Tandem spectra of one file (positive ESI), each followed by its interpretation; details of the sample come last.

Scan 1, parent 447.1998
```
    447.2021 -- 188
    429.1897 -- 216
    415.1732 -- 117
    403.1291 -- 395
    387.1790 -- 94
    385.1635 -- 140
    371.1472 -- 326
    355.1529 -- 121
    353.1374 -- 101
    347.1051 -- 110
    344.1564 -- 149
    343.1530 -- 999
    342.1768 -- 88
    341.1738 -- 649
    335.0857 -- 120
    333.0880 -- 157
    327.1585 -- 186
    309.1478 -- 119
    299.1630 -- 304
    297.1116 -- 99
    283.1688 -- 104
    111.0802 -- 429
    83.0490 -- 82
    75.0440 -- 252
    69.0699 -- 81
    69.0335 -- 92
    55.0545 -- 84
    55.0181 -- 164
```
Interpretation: Ion C24H31O8+, likely [M+H]+ of C24H30O8; structure open. Confidence 0.84. RT = 411 s.
Assigned peaks: 55.0181 = C3H3O+ | 55.0545 = C4H7+ | 69.0335 = C4H5O+ | 69.0699 = C5H9+ | 75.0440 = C3H7O2+ | 83.0490 = C5H7O+ | 111.0802 = C7H11O+ | 283.1688 = C19H23O2+ | 297.1116 = C18H17O4+ | 299.1630 = C19H23O3+ | 309.1478 = C20H21O3+ | 327.1585 = C20H23O4+ | 341.1738 = C21H25O4+ | 343.1530 = C20H23O5+ | 353.1374 = C21H21O5+ (C3H10O3 lost) | 355.1529 = C21H23O5+ (C3H8O3 lost) | 371.1472 = C21H23O6+ (C3H8O2 lost) | 385.1635 = C22H25O6+ (C2H6O2 lost) | 387.1790 = C22H27O6+ (C2H4O2 lost) | 415.1732 = C23H27O7+ (CH4O lost) | 429.1897 = C24H29O7+ (H2O lost) | 447.2021 = precursor

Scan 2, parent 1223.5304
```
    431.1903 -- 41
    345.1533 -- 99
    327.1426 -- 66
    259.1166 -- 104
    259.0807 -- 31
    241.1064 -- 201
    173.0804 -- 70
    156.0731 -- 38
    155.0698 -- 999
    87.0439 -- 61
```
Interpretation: The ion is C56H87O29+. Another ion of the same compound would help confirm this. Confidence 0.93. RT = 411 s.
Assigned peaks: 87.0439 = C4H7O2+ | 155.0698 = C8H11O3+ | 173.0804 = C8H13O4+ | 241.1064 = C12H17O5+ | 259.1166 = C12H19O6+ | 327.1426 = C16H23O7+ | 345.1533 = C16H25O8+ | 431.1903 = C20H31O10+

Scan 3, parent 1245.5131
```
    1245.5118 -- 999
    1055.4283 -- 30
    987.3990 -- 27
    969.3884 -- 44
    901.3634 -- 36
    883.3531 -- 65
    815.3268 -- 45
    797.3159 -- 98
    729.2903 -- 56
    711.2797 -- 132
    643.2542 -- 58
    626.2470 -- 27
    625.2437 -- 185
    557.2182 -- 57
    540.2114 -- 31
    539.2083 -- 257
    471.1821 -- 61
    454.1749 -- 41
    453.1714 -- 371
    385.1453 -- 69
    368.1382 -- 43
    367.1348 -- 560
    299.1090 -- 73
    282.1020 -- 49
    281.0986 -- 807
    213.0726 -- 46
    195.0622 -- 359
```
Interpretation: Ion C56H86NaO29+, likely [M+Na]+ of C56H86O29; structure open. Confidence 0.94. RT = 412 s.
Assigned peaks: 195.0622 = C8H12NaO4+ | 213.0726 = C8H14NaO5+ | 281.0986 = C12H18NaO6+ | 299.1090 = C12H20NaO7+ | 367.1348 = C16H24NaO8+ | 385.1453 = C16H26NaO9+ | 453.1714 = C20H30NaO10+ | 471.1821 = C20H32NaO11+ | 729.2903 = C32H50NaO17+ | 797.3159 = C36H54NaO18+ | 815.3268 = C36H56NaO19+ | 883.3531 = C40H60NaO20+ | 901.3634 = C40H62NaO21+ | 969.3884 = C44H66NaO22+ | 1245.5118 = precursor
Candidates for C56H86O29 [M+Na]+, with the chance of each: CC(O)CC(=O)OC(C)CC(=O)OC(C)CC(=O)OC(C)CC(=O)OC(C)CC(=O)OC(C)CC(=O)OC(C)CC(=O)OC(C)CC(=O)OC(C)CC(=O)OC(C)CC(=O)OC(C)CC(=O)OC(C)CC(=O)OC(C)CC(=O)OC(C)CC(=O)O (in silico): 0.22 | none of these: 0.78

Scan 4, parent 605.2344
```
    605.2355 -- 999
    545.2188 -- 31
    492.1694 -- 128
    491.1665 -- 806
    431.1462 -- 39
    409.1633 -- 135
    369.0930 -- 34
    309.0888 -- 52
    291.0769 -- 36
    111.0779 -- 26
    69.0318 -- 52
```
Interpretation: Ion C32H38NaO10+, likely [M+Na]+ of C32H38O10; structure open. Confidence 0.97. RT = 421 s.
Assigned peaks: 69.0318 = C2H6NaO+ | 291.0769 = C20H12NaO+ | 309.0888 = C20H14NaO2+ | 369.0930 = C18H18NaO7+ | 409.1633 = C24H25O6+ | 491.1665 = C26H28NaO8+ | 605.2355 = precursor

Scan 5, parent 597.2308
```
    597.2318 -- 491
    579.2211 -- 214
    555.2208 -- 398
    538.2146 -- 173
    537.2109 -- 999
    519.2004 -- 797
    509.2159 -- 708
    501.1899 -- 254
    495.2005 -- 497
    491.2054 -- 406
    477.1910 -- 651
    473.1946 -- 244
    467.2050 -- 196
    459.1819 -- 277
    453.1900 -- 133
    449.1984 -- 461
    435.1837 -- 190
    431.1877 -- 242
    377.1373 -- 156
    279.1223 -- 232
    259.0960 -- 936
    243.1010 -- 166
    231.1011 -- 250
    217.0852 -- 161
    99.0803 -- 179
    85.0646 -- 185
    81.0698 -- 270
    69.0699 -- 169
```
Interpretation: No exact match. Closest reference: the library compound, CC(=O)OC1(C)C(=O)C2=COC3(C=C2C(=C2C(=O)C(C)(OC(C)=O)C(=O)C4=COC5(CCCC(C)O5)CC42)C1=O)CCCC(C)O3 ([M+H]+ 639.2436), shifted by -42.0106 (-C2H2O). Formula C32H36O11, [M+H]+. The formula is firmer than the structure. RT = 387 s.
Assigned peaks: 69.0699 = C5H9+ | 81.0698 = C6H9+ | 85.0646 = C5H9O+ | 99.0803 = C6H11O+ | 217.0852 = C13H13O3+ | 231.1011 = C14H15O3+ | 243.1010 = C15H15O3+ | 259.0960 = C15H15O4+ | 377.1373 = C23H21O5+ | 453.1900 = C26H29O7+ | 467.2050 = C27H31O7+ | 473.1946 = C29H29O6+ | 477.1910 = C28H29O7+ | 491.2054 = C29H31O7+ | 495.2005 = C28H31O8+ | 501.1899 = C30H29O7+ (C2H8O4 lost) | 509.2159 = C29H33O8+ (C3H4O3 lost) | 519.2004 = C30H31O8+ (C2H6O3 lost) | 537.2109 = C30H33O9+ (C2H4O2 lost) | 555.2208 = C30H35O10+ (C2H2O lost) | 579.2211 = C32H35O10+ (H2O lost) | 597.2318 = precursor

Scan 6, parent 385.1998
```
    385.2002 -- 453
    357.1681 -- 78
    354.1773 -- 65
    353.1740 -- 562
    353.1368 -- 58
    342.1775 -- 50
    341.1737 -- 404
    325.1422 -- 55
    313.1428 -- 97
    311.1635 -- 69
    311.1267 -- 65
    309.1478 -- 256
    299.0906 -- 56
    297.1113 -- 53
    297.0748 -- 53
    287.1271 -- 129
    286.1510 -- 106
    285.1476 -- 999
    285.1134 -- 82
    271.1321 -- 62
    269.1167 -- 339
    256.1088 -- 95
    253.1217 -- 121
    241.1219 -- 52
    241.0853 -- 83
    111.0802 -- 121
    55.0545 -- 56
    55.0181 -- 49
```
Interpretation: The ion is C23H29O5+. Confidence 0.97. RT = 404 s.
Assigned peaks: 55.0181 = C3H3O+ | 55.0545 = C4H7+ | 111.0802 = C7H11O+ | 241.0853 = C15H13O3+ | 241.1219 = C16H17O2+ | 253.1217 = C17H17O2+ | 269.1167 = C17H17O3+ | 271.1321 = C17H19O3+ | 285.1476 = C18H21O3+ | 287.1271 = C17H19O4+ (C6H10O lost) | 297.1113 = C18H17O4+ (C5H12O lost) | 299.0906 = C17H15O5+ (C6H14 lost) | 309.1478 = C20H21O3+ (C3H8O2 lost) | 311.1267 = C19H19O4+ (C4H10O lost) | 311.1635 = C20H23O3+ (C3H6O2 lost) | 313.1428 = C19H21O4+ (C4H8O lost) | 325.1422 = C20H21O4+ (C3H8O lost) | 341.1737 = C21H25O4+ (C2H4O lost) | 353.1740 = C22H25O4+ (CH4O lost) | 357.1681 = C21H25O5+ (C2H4 lost) | 385.2002 = precursor

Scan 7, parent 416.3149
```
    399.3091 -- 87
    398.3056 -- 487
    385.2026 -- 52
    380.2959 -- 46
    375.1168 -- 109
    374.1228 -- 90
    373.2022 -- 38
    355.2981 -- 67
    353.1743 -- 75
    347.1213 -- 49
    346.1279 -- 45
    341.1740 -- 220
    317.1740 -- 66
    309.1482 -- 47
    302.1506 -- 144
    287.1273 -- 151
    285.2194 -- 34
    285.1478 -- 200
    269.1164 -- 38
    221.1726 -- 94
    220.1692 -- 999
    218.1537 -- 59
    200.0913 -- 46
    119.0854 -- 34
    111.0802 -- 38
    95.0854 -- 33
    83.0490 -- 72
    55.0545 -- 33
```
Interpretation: The ion is C26H42NO3+. Confidence 0.99. RT = 408 s.
Assigned peaks: 83.0490 = C5H7O+ | 218.1537 = C14H20NO+ | 220.1692 = C14H22NO+ | 355.2981 = C25H39O+ (CH3NO2 lost) | 398.3056 = C26H40NO2+ (H2O lost)

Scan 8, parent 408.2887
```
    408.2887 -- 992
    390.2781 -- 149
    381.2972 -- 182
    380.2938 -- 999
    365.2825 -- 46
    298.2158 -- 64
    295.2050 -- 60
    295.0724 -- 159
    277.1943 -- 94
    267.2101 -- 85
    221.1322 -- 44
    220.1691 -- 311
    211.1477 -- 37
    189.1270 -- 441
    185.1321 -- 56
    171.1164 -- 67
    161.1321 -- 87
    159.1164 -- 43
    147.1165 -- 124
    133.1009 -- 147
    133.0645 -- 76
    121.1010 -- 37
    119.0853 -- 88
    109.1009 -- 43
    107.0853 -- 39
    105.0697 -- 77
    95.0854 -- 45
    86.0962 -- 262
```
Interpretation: The ion is C27H38NO2+. Confidence 0.91. RT = 409 s.
Assigned peaks: 86.0962 = C5H12N+ | 95.0854 = C7H11+ | 105.0697 = C8H9+ | 109.1009 = C8H13+ | 119.0853 = C9H11+ | 133.0645 = C9H9O+ | 133.1009 = C10H13+ | 147.1165 = C11H15+ | 159.1164 = C12H15+ | 161.1321 = C12H17+ | 171.1164 = C13H15+ | 185.1321 = C14H17+ | 189.1270 = C13H17O+ | 220.1691 = C14H22NO+ | 221.1322 = C17H17+ | 267.2101 = C20H27+ | 277.1943 = C21H25+ | 295.2050 = C21H27O+ | 298.2158 = C20H28NO+ | 365.2825 = C26H37O+ (HNCO lost) | 380.2938 = C26H38NO+ (CO lost) | 390.2781 = C27H36NO+ (H2O lost) | 408.2887 = precursor

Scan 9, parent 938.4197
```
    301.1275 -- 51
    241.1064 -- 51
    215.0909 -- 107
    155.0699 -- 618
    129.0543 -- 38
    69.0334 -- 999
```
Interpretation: Ion C42H68NO22+, likely [M+NH4]+ of C42H64O22; structure open. Confidence 0.92. RT = 396 s.
Assigned peaks: 69.0334 = C4H5O+ | 155.0699 = C8H11O3+ | 215.0909 = C10H15O5+ | 241.1064 = C12H17O5+ | 301.1275 = C14H21O7+
Candidates for C42H64O22 [M+NH4]+, with the chance of each: CC(=O)OC(C)CC(=O)OC(C)CC(=O)OC(C)CC(=O)OC(C)CC(=O)OC(C)CC(=O)OC(C)CC(=O)OC(C)CC(=O)OC(C)CC(=O)OC(C)CC(=O)OC(C)CC(=O)O (in silico): 0.22 | none of these: 0.78

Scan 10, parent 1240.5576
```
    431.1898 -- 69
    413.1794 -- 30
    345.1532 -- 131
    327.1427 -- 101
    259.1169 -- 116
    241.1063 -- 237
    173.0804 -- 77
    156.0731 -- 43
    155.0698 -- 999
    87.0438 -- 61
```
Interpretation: Ion C56H90NO29+, likely [M+NH4]+ of C56H86O29; structure open. Confidence 0.95. RT = 412 s.
Assigned peaks: 87.0438 = C4H7O2+ | 155.0698 = C8H11O3+ | 173.0804 = C8H13O4+ | 241.1063 = C12H17O5+ | 259.1169 = C12H19O6+ | 327.1427 = C16H23O7+ | 345.1532 = C16H25O8+ | 431.1898 = C20H31O10+
Candidates for C56H86O29 [M+NH4]+, with the chance of each: CC(O)CC(=O)OC(C)CC(=O)OC(C)CC(=O)OC(C)CC(=O)OC(C)CC(=O)OC(C)CC(=O)OC(C)CC(=O)OC(C)CC(=O)OC(C)CC(=O)OC(C)CC(=O)OC(C)CC(=O)OC(C)CC(=O)OC(C)CC(=O)OC(C)CC(=O)O (in silico): 0.21 | none of these: 0.79

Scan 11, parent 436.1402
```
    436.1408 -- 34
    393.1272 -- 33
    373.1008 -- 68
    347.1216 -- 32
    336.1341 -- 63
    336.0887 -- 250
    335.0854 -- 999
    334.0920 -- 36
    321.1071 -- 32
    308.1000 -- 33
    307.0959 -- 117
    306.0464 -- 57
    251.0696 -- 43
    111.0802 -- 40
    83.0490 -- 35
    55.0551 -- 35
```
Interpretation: Unassigned. RT = 405 s

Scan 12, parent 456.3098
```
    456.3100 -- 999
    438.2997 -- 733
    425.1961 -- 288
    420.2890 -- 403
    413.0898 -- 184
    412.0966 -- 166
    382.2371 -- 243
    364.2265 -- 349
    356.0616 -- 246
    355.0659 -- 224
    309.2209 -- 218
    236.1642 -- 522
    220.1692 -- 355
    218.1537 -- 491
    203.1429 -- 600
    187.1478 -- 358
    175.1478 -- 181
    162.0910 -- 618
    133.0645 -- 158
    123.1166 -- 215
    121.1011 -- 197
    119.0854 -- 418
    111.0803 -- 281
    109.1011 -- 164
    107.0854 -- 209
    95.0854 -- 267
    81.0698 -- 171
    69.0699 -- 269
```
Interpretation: Tentative composition C28H42NO4+. Confidence 0.74. RT = 392 s.
Assigned peaks: 69.0699 = C5H9+ | 81.0698 = C6H9+ | 95.0854 = C7H11+ | 107.0854 = C8H11+ | 109.1011 = C8H13+ | 111.0803 = C7H11O+ | 119.0854 = C9H11+ | 121.1011 = C9H13+ | 123.1166 = C9H15+ | 133.0645 = C9H9O+ | 162.0910 = C10H12NO+ | 175.1478 = C13H19+ | 187.1478 = C14H19+ | 203.1429 = C14H19O+ | 218.1537 = C14H20NO+ | 220.1692 = C14H22NO+ | 236.1642 = C14H22NO2+ | 309.2209 = C22H29O+ | 382.2371 = C24H32NO3+ (C4H10O lost) | 420.2890 = C28H38NO2+ (2 H2O lost) | 438.2997 = C28H40NO3+ (H2O lost) | 456.3100 = precursor

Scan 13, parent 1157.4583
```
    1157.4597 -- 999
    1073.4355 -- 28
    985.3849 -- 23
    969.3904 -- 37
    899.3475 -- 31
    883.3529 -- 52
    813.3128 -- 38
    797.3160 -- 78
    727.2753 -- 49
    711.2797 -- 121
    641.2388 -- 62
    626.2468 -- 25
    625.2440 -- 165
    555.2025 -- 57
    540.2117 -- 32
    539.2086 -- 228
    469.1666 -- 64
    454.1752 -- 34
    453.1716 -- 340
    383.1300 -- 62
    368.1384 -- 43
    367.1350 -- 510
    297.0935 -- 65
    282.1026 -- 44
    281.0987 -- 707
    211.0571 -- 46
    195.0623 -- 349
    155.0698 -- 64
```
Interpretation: Unknown. RT = 412 s

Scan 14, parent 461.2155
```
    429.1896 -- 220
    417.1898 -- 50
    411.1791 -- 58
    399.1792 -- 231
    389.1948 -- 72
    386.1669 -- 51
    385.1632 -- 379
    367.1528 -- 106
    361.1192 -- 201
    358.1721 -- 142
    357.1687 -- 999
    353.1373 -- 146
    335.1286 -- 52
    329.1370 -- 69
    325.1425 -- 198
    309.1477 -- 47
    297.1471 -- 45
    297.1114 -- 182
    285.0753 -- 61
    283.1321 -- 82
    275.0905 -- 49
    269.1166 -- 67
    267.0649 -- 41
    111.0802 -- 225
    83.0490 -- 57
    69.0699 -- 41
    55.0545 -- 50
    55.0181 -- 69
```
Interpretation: The ion is C25H33O8+. Confidence 0.98. RT = 409 s.
Assigned peaks: 55.0181 = C3H3O+ | 55.0545 = C4H7+ | 69.0699 = C5H9+ | 83.0490 = C5H7O+ | 111.0802 = C7H11O+ | 269.1166 = C17H17O3+ | 275.0905 = C15H15O5+ | 283.1321 = C18H19O3+ | 285.0753 = C16H13O5+ | 297.1114 = C18H17O4+ | 297.1471 = C19H21O3+ | 309.1477 = C20H21O3+ | 325.1425 = C20H21O4+ | 329.1370 = C19H21O5+ | 357.1687 = C21H25O5+ | 367.1528 = C22H23O5+ (C3H10O3 lost) | 385.1632 = C22H25O6+ (C3H8O2 lost) | 389.1948 = C22H29O6+ (C3H4O2 lost) | 399.1792 = C23H27O6+ (C2H6O2 lost) | 411.1791 = C24H27O6+ (CH6O2 lost) | 417.1898 = C23H29O7+ (C2H4O lost) | 429.1896 = C24H29O7+ (CH4O lost)

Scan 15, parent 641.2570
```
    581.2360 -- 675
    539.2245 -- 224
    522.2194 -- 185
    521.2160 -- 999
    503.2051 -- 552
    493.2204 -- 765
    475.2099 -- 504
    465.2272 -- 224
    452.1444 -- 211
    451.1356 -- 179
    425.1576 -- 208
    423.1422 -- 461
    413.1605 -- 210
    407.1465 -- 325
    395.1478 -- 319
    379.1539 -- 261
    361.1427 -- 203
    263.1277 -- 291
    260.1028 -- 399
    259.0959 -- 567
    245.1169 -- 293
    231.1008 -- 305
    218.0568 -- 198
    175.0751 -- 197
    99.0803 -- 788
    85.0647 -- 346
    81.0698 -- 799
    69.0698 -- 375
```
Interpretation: Ion C34H41O12+, likely [M+H]+ of C34H40O12; structure open. Confidence 0.94. RT = 416 s.
Assigned peaks: 69.0698 = C5H9+ | 81.0698 = C6H9+ | 85.0647 = C5H9O+ | 99.0803 = C6H11O+ | 175.0751 = C11H11O2+ | 218.0568 = C12H10O4+• | 231.1008 = C14H15O3+ | 245.1169 = C15H17O3+ | 259.0959 = C15H15O4+ | 260.1028 = C15H16O4+• | 263.1277 = C15H19O4+ | 361.1427 = C23H21O4+ | 379.1539 = C23H23O5+ | 395.1478 = C23H23O6+ | 407.1465 = C24H23O6+ | 413.1605 = C23H25O7+ | 423.1422 = C24H23O7+ | 425.1576 = C24H25O7+ | 452.1444 = C25H24O8+• | 465.2272 = C28H33O6+ | 475.2099 = C29H31O6+ | 493.2204 = C29H33O7+ | 503.2051 = C30H31O7+ | 521.2160 = C30H33O8+ | 539.2245 = C30H35O9+ | 581.2360 = C32H37O10+ (C2H4O2 lost)
Candidates for C34H40O12 [M+H]+, with the chance of each: Cochliodone J, CC(=O)OC1(C)C(=O)C2=C(CC3(CCCC(C)O3)OC2)C(=C2C(=O)C(C)(OC(C)=O)C(=O)C3=C2CC2(CCCC(C)O2)OC3)C1=O: 0.16 | none of these: 0.84

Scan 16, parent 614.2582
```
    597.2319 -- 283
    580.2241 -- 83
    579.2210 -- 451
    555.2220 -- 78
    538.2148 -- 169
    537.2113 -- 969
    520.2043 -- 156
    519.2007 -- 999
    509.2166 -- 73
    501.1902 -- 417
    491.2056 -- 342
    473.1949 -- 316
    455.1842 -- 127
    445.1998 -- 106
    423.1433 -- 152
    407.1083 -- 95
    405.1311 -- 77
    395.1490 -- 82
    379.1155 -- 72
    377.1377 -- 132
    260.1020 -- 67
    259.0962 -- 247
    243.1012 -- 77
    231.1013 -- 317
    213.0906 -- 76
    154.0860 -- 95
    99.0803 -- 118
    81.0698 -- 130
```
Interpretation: Ion C32H40NO11+, likely [M+NH4]+ of C32H36O11; structure open. Confidence 0.99. RT = 388 s.
Assigned peaks: 81.0698 = C6H9+ | 99.0803 = C6H11O+ | 154.0860 = C8H12NO2+ | 213.0906 = C14H13O2+ | 231.1013 = C14H15O3+ | 243.1012 = C15H15O3+ | 259.0962 = C15H15O4+ | 377.1377 = C23H21O5+ | 379.1155 = C22H19O6+ | 395.1490 = C23H23O6+ | 405.1311 = C24H21O6+ | 423.1433 = C24H23O7+ | 445.1998 = C28H29O5+ | 455.1842 = C29H27O5+ | 473.1949 = C29H29O6+ | 491.2056 = C29H31O7+ | 501.1902 = C30H29O7+ | 509.2166 = C29H33O8+ | 519.2007 = C30H31O8+ (C2H9NO3 lost) | 537.2113 = C30H33O9+ (C2H7NO2 lost) | 555.2220 = C30H35O10+ (C2H5NO lost) | 579.2210 = C32H35O10+ (H2O + NH3 lost) | 597.2319 = C32H37O11+ (NH3 lost)

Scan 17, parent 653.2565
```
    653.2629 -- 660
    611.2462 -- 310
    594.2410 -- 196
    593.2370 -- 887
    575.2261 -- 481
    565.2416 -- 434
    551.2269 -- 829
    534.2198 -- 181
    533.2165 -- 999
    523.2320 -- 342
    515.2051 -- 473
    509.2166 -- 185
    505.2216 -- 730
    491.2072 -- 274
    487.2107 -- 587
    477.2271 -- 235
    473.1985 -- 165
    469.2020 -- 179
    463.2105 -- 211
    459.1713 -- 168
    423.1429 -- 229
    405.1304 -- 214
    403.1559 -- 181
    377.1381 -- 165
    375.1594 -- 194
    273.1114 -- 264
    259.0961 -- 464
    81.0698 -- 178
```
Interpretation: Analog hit: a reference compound | CC(=O)OC1(C)C(=O)C2=COC3(C=C2C(=C2C(=O)C(C)(OC(C)=O)C(=O)C4=COC5(CCCC(C)O5)CC42)C1=O)CCCC(C)O3 | [M+H]+ | delta +14.0157 | +CH2. Ion C35H41O12+, neutral C35H40O12. The link is tentative. RT = 404 s.
Assigned peaks: 81.0698 = C6H9+ | 259.0961 = C15H15O4+ | 273.1114 = C16H17O4+ | 375.1594 = C24H23O4+ | 377.1381 = C23H21O5+ | 423.1429 = C24H23O7+ | 463.2105 = C28H31O6+ | 469.2020 = C30H29O5+ | 477.2271 = C29H33O6+ | 487.2107 = C30H31O6+ | 491.2072 = C29H31O7+ | 505.2216 = C30H33O7+ | 509.2166 = C29H33O8+ | 515.2051 = C31H31O7+ | 523.2320 = C30H35O8+ | 533.2165 = C31H33O8+ | 551.2269 = C31H35O9+ | 565.2416 = C32H37O9+ (C3H4O3 lost) | 575.2261 = C33H35O9+ (C2H6O3 lost) | 593.2370 = C33H37O10+ (C2H4O2 lost) | 611.2462 = C33H39O11+ (C2H2O lost) | 653.2629 = precursor

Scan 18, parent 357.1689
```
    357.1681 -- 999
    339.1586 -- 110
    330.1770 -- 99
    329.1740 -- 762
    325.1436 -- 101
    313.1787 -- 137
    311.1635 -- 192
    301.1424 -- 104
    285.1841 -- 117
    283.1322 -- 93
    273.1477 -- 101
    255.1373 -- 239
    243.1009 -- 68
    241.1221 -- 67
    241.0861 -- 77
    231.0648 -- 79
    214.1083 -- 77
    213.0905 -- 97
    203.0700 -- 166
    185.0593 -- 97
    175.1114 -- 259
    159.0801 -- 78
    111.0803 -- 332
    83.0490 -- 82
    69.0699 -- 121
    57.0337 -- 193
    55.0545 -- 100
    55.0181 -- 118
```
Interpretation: The ion is C21H25O5+. Confidence 0.99. RT = 394 s.
Assigned peaks: 55.0181 = C3H3O+ | 55.0545 = C4H7+ | 57.0337 = C3H5O+ | 69.0699 = C5H9+ | 83.0490 = C5H7O+ | 111.0803 = C7H11O+ | 159.0801 = C11H11O+ | 175.1114 = C12H15O+ | 185.0593 = C12H9O2+ | 203.0700 = C12H11O3+ | 213.0905 = C14H13O2+ | 231.0648 = C13H11O4+ | 241.0861 = C15H13O3+ | 241.1221 = C16H17O2+ | 243.1009 = C15H15O3+ | 255.1373 = C17H19O2+ | 273.1477 = C17H21O3+ (C4H4O2 lost) | 283.1322 = C18H19O3+ (C3H6O2 lost) | 285.1841 = C19H25O2+ (C2O3 lost) | 301.1424 = C18H21O4+ (C3H4O lost) | 311.1635 = C20H23O3+ (CH2O2 lost) | 313.1787 = C20H25O3+ (CO2 lost) | 325.1436 = C20H21O4+ (CH4O lost) | 329.1740 = C20H25O4+ (CO lost) | 339.1586 = C21H23O4+ (H2O lost) | 357.1681 = precursor

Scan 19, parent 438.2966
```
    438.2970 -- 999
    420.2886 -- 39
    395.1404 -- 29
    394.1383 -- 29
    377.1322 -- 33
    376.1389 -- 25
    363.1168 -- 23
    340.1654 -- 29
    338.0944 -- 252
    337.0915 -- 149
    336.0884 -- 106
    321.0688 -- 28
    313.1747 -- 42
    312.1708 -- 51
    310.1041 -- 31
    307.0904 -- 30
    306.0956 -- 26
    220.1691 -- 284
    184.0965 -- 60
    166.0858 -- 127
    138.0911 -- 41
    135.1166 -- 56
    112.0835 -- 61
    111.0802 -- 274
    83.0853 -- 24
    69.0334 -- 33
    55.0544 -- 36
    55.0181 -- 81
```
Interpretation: The ion is C26H41NNaO3+. Another ion of the same compound would help confirm this. Confidence 0.97. RT = 409 s.
Assigned peaks: 55.0181 = C3H3O+ | 55.0544 = C4H7+ | 69.0334 = C4H5O+ | 83.0853 = C6H11+ | 111.0802 = C7H11O+ | 135.1166 = C10H15+ | 138.0911 = C8H12NO+ | 166.0858 = C9H12NO2+ | 184.0965 = C9H14NO3+ | 220.1691 = C14H22NO+ | 438.2970 = precursor

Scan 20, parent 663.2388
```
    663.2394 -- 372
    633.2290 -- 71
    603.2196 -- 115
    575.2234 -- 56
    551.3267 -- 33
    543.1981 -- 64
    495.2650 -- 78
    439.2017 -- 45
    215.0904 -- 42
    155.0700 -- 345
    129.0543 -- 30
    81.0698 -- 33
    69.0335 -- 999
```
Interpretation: Ion C34H40NaO12+, likely [M+Na]+ of C34H40O12; structure open. Confidence 0.96. RT = 417 s.
Assigned peaks: 69.0335 = C4H5O+ | 155.0700 = C8H11O3+ | 215.0904 = C10H15O5+ | 575.2234 = C31H36NaO9+ (C3H4O3 lost) | 603.2196 = C32H36NaO10+ (C2H4O2 lost) | 633.2290 = C33H38NaO11+ (CH2O lost) | 663.2394 = precursor
Candidates for C34H40O12 [M+Na]+, with the chance of each: Cochliodone J, CC(=O)OC1(C)C(=O)C2=C(CC3(CCCC(C)O3)OC2)C(=C2C(=O)C(C)(OC(C)=O)C(=O)C3=C2CC2(CCCC(C)O2)OC3)C1=O: 0.31 | none of these: 0.69

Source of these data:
Source: Alternaria
Acquired on: Q Exactive
Preparation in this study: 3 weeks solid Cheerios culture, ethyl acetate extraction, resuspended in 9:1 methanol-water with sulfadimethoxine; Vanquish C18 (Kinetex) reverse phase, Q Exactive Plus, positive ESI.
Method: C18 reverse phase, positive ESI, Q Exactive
Extract: ethyl acetate
Time: 3 weeks
Material: fungal culture extract
Title: Chemical and Genetic Fungal Diversity
MassIVE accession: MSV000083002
